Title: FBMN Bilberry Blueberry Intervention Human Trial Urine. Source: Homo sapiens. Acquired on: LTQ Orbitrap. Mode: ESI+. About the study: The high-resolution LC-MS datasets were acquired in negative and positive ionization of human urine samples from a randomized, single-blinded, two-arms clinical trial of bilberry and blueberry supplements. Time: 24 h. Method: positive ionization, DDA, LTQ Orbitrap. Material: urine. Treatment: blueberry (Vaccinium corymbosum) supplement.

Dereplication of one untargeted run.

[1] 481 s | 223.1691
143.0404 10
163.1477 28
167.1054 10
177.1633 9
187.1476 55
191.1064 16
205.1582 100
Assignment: Ion C14H23O2+, likely [M+H]+ of C14H22O2; structure open. Estimated probability 0.83.
Assigned peaks: 163.1477: C12H19+ (loss of C2H4O2); 167.1054: C10H15O2+ (loss of C4H8); 177.1633: C13H21+ (loss of CH2O2); 187.1476: C14H19+ (loss of 2 H2O); 205.1582: C14H21O+ (loss of H2O)

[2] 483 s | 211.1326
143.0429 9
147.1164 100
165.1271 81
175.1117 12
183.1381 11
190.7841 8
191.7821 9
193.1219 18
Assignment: Ion C12H19O3+, likely [M+H]+ of C12H18O3; structure open. Estimated probability 0.93.
Structure candidates for C12H18O3 [M+H]+, most likely first: 3-[(E)-oct-1-enyl]oxolane-2,5-dione, CCCCCCC=CC1CC(=O)OC1=O 0.26; not listed 0.74
Assigned peaks: 147.1164: C11H15+ (loss of CH2O2 + H2O); 165.1271: C11H17O+ (loss of CH2O2); 175.1117: C12H15O+ (loss of 2 H2O); 183.1381: C11H19O2+ (loss of CO); 193.1219: C12H17O2+ (loss of H2O)

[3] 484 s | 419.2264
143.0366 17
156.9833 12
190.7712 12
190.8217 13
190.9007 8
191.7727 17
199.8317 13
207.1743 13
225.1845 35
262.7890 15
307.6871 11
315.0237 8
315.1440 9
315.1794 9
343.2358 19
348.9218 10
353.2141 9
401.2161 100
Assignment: Unknown.

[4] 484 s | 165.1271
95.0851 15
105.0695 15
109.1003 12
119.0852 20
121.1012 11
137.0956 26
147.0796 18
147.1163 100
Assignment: Composition C11H17O+; not identified further. May be an in-source fragment. Estimated probability 0.95. Co-elutes with 2, which gives this ion as a fragment: possibly formed in the source.
Assigned peaks: 95.0851: C7H11+ (loss of C4H6O); 105.0695: C8H9+ (loss of C3H8O); 109.1003: C8H13+ (loss of C3H4O); 119.0852: C9H11+ (loss of C2H6O); 121.1012: C9H13+ (loss of C2H4O); 137.0956: C9H13O+ (loss of C2H4); 147.1163: C11H15+ (loss of H2O)

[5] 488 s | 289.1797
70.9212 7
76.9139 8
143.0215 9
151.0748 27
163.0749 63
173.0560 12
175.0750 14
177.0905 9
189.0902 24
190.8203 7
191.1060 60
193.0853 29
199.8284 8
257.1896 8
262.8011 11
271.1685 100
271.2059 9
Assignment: Composition C18H25O3+; not identified further. Estimated probability 0.99.
Assigned peaks: 151.0748: C9H11O2+; 163.0749: C10H11O2+; 175.0750: C11H11O2+; 177.0905: C11H13O2+; 189.0902: C12H13O2+; 191.1060: C12H15O2+ (loss of C6H10O); 193.0853: C11H13O3+ (loss of C7H12); 271.1685: C18H23O2+ (loss of H2O)

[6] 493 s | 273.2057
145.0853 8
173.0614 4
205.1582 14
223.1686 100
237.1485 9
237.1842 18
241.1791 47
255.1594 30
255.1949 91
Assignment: Composition C15H29O4+; not identified further. Likely class: Fatty Acyls. Estimated probability 1.00.
Assigned peaks: 145.0853: C7H13O3+; 205.1582: C14H21O+ (loss of CH8O3); 223.1686: C14H23O2+ (loss of CH6O2); 237.1842: C15H25O2+ (loss of 2 H2O); 241.1791: C14H25O3+ (loss of CH4O); 255.1949: C15H27O3+ (loss of H2O)

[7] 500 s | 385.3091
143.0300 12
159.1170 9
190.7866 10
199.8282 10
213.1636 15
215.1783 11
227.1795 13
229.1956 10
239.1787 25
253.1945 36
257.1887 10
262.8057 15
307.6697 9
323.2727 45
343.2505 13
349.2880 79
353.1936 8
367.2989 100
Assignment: Best ion formula, uncertain: C26H41O2+. Estimated probability 0.84.
Assigned peaks: 159.1170: C12H15+; 213.1636: C16H21+; 215.1783: C16H23+; 227.1795: C17H23+; 239.1787: C18H23+; 253.1945: C19H25+; 257.1887: C18H25O+; 323.2727: C24H35+ (loss of C2H6O2); 349.2880: C26H37+ (loss of 2 H2O); 367.2989: C26H39O+ (loss of H2O)

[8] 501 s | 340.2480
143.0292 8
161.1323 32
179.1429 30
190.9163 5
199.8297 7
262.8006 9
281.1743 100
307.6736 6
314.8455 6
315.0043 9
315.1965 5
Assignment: Composition C19H34NO4+; not identified further. Estimated probability 0.99.
Assigned peaks: 161.1323: C12H17+; 179.1429: C12H19O+; 281.1743: C16H25O4+ (loss of C3H9N)

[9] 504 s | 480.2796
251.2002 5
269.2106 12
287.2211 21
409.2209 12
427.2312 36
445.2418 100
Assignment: Ion C22H42NO10+, likely [M+NH4]+ of C22H38O10; structure open. Estimated probability 0.96.
Assigned peaks: 251.2002: C16H27O2+; 269.2106: C16H29O3+; 287.2211: C16H31O4+; 409.2209: C22H33O7+ (loss of H9NO3); 427.2312: C22H35O8+ (loss of 2 H2O + NH3); 445.2418: C22H37O9+ (loss of H2O + NH3)

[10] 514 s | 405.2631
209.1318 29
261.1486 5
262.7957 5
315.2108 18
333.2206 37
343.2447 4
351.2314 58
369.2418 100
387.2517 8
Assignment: Ion C24H37O5+, likely [M+H]+ of C24H36O5; structure open. Likely class: Steroids and steroid derivatives. Estimated probability 0.87.
Structure candidates for C24H36O5 [M+H]+, most likely first: 12alpha-hydroxy-3,7-diketocholanic acid, CC(CCC(=O)O)C1CCC2C3C(=O)CC4CC(=O)CCC4(C)C3CC(O)C12C 0.12; 3alpha,12alpha-Dihydroxy-6-oxo-5beta-chol-7-en-24-oic Acid, CC(CCC(=O)O)C1CCC2C3=CC(=O)C4CC(O)CCC4(C)C3CC(O)C21C 0.06; not listed 0.82
Assigned peaks: 209.1318: C16H17+; 261.1486: C16H21O3+; 315.2108: C24H27+ (loss of H10O5); 333.2206: C24H29O+ (loss of H8O4); 351.2314: C24H31O2+ (loss of 3 H2O); 369.2418: C24H33O3+ (loss of 2 H2O); 387.2517: C24H35O4+ (loss of H2O)

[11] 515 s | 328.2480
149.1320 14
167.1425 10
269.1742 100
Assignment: Composition C18H34NO4+; not identified further. Likely class: Fatty Acyls. Estimated probability 1.00.
Assigned peaks: 149.1320: C11H17+; 167.1425: C11H19O+; 269.1742: C15H25O4+ (loss of C3H9N)

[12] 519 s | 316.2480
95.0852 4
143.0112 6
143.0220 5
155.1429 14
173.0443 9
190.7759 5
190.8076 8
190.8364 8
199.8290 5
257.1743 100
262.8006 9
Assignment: Composition C17H34NO4+; not identified further. Likely class: Fatty Acyls. Estimated probability 1.00.
Assigned peaks: 95.0852: C7H11+; 155.1429: C10H19O+; 257.1743: C14H25O4+ (loss of C3H9N)

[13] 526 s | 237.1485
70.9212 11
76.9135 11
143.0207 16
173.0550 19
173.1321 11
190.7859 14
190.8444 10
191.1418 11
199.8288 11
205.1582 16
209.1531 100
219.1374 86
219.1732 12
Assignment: Composition C14H21O3+; not identified further. Estimated probability 0.99.
Assigned peaks: 173.1321: C13H17+ (loss of CH2O2 + H2O); 191.1418: C13H19O+ (loss of CH2O2); 209.1531: C13H21O2+ (loss of CO); 219.1374: C14H19O2+ (loss of H2O)

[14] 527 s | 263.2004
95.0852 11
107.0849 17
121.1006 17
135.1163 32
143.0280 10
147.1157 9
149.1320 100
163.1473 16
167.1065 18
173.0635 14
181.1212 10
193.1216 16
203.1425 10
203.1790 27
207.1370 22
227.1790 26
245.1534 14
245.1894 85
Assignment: Composition C17H27O2+; not identified further. Estimated probability 1.00.
Assigned peaks: 95.0852: C7H11+; 107.0849: C8H11+; 121.1006: C9H13+; 135.1163: C10H15+; 147.1157: C11H15+; 149.1320: C11H17+; 163.1473: C12H19+; 167.1065: C10H15O2+ (loss of C7H12); 181.1212: C11H17O2+ (loss of C6H10); 193.1216: C12H17O2+ (loss of C5H10); 203.1425: C14H19O+ (loss of C3H8O); 203.1790: C15H23+ (loss of C2H4O2); 207.1370: C13H19O2+ (loss of C4H8); 227.1790: C17H23+ (loss of 2 H2O); 245.1894: C17H25O+ (loss of H2O)

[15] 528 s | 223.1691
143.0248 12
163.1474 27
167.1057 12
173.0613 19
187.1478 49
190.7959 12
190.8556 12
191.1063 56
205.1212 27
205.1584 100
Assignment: Composition C14H23O2+; not identified further. Estimated probability 0.98.
Structure candidates for C14H22O2 [M+H]+, most likely first: CC1(O)CCC2CCC(=O)C3C(C21)C3(C)C 0.14; 1-[2-(1-hydroxycyclohexyl)ethynyl]cyclohexan-1-ol, OC1(C#CC2(O)CCCCC2)CCCCC1 0.04; CC1(O)CCC2C(=O)CCC3C(C21)C3(C)C 0.03; not listed 0.79
Assigned peaks: 163.1474: C12H19+ (loss of C2H4O2); 167.1057: C10H15O2+ (loss of C4H8); 187.1478: C14H19+ (loss of 2 H2O); 205.1584: C14H21O+ (loss of H2O)

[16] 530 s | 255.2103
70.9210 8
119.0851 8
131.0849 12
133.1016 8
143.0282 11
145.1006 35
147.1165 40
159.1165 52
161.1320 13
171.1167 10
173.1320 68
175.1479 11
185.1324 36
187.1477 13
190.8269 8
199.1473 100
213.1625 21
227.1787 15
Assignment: Composition C19H27+; not identified further. Likely class: Steroids and steroid derivatives. Estimated probability 1.00.
Assigned peaks: 119.0851: C9H11+; 131.0849: C10H11+; 133.1016: C10H13+; 145.1006: C11H13+; 147.1165: C11H15+; 159.1165: C12H15+ (loss of C7H12); 161.1320: C12H17+ (loss of C7H10); 171.1167: C13H15+ (loss of C6H12); 173.1320: C13H17+ (loss of C6H10); 175.1479: C13H19+ (loss of C6H8); 185.1324: C14H17+ (loss of C5H10); 187.1477: C14H19+ (loss of C5H8); 199.1473: C15H19+ (loss of C4H8); 213.1625: C16H21+ (loss of C3H6); 227.1787: C17H23+ (loss of C2H4)

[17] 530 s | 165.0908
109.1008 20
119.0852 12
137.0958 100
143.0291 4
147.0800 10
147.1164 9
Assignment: Composition C10H13O2+; not identified further. Estimated probability 1.00.
Assigned peaks: 109.1008: C8H13+ (loss of C2O2); 119.0852: C9H11+ (loss of CH2O2); 137.0958: C9H13O+ (loss of CO); 147.0800: C10H11O+ (loss of H2O)

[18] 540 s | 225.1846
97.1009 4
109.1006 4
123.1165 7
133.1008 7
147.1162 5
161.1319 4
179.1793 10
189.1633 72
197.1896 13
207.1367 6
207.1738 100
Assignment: Best ion formula, uncertain: C14H25O2+. Estimated probability 0.89.
Assigned peaks: 97.1009: C7H13+; 109.1006: C8H13+; 123.1165: C9H15+; 147.1162: C11H15+ (loss of C3H10O2); 161.1319: C12H17+ (loss of C2H8O2); 179.1793: C13H23+ (loss of CH2O2); 189.1633: C14H21+ (loss of 2 H2O); 197.1896: C13H25O+ (loss of CO); 207.1738: C14H23O+ (loss of H2O)

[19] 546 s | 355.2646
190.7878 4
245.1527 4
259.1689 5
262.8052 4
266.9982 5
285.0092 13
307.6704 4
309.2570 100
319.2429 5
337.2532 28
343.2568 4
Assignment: Unknown.

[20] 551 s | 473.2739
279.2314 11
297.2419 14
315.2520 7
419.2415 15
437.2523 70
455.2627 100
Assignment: Best ion formula, uncertain: C24H41O9+. Estimated probability 0.65.
Assigned peaks: 279.2314: C18H31O2+; 297.2419: C18H33O3+; 315.2520: C18H35O4+; 419.2415: C24H35O6+ (loss of 3 H2O); 437.2523: C24H37O7+ (loss of 2 H2O); 455.2627: C24H39O8+ (loss of H2O)
